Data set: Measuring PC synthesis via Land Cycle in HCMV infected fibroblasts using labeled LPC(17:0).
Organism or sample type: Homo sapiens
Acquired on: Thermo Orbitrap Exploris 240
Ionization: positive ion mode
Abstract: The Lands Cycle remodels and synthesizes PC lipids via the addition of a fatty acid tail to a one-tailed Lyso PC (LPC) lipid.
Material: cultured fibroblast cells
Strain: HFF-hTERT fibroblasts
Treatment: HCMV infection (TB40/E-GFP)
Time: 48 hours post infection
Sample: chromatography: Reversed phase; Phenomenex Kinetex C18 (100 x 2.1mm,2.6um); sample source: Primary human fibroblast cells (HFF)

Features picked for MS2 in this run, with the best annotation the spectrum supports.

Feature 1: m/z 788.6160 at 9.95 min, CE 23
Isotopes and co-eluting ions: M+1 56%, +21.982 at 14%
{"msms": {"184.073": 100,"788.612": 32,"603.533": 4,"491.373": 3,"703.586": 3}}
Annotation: Level 3: PC 36:1 | C44H86NO8P | [M+H]+.
Peak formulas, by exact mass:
  184.073 C5H15NO4P+
  603.533 C39H71O4+
  788.612 C44H87NO8P+ precursor

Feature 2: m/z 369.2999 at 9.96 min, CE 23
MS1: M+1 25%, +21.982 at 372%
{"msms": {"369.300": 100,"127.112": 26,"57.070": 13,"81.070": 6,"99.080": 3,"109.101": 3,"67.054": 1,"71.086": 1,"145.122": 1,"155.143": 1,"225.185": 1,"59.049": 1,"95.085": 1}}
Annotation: Composition C22H41O4+; not identified further. Estimated probability 1.00.
Peak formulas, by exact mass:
  57.070 C4H9+
  67.054 C5H7+
  71.086 C5H11+
  81.070 C6H9+
  99.080 C6H11O+
  109.101 C8H13+
  127.112 C8H15O+
  145.122 C8H17O2+
  155.143 C10H19O+
  369.300 C22H41O4+ precursor

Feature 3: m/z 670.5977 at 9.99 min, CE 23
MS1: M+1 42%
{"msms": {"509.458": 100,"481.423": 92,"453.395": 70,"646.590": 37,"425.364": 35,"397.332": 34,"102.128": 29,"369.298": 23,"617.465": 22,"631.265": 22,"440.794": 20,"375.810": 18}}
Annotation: Composition C40H80NO6+; not identified further. Estimated probability 0.99.
Peak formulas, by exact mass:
  397.332 C24H45O4+
  425.364 C26H49O4+
  453.395 C28H53O4+
  509.458 C32H61O4+

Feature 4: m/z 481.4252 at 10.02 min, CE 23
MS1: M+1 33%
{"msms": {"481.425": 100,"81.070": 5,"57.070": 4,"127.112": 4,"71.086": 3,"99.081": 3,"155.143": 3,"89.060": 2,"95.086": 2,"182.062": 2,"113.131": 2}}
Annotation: Composition C30H57O4+; not identified further. Possibly formed in the source. Estimated probability 0.95.
Peak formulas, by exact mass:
  57.070 C4H9+
  71.086 C5H11+
  81.070 C6H9+
  95.086 C7H11+
  99.081 C6H11O+
  127.112 C8H15O+
  155.143 C10H19O+
  481.425 C30H57O4+ precursor

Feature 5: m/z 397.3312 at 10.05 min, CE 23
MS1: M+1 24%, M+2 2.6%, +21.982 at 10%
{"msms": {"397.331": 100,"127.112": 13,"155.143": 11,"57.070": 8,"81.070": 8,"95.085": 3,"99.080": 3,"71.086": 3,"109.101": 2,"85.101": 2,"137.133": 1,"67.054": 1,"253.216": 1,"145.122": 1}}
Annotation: Composition C24H45O4+; not identified further. Possibly formed in the source. Estimated probability 0.99.
Peak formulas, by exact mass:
  57.070 C4H9+
  67.054 C5H7+
  71.086 C5H11+
  81.070 C6H9+
  85.101 C6H13+
  95.085 C7H11+
  99.080 C6H11O+
  109.101 C8H13+
  127.112 C8H15O+
  137.133 C10H17+
  145.122 C8H17O2+
  155.143 C10H19O+
  253.216 C16H29O2+
  397.331 C24H45O4+ precursor
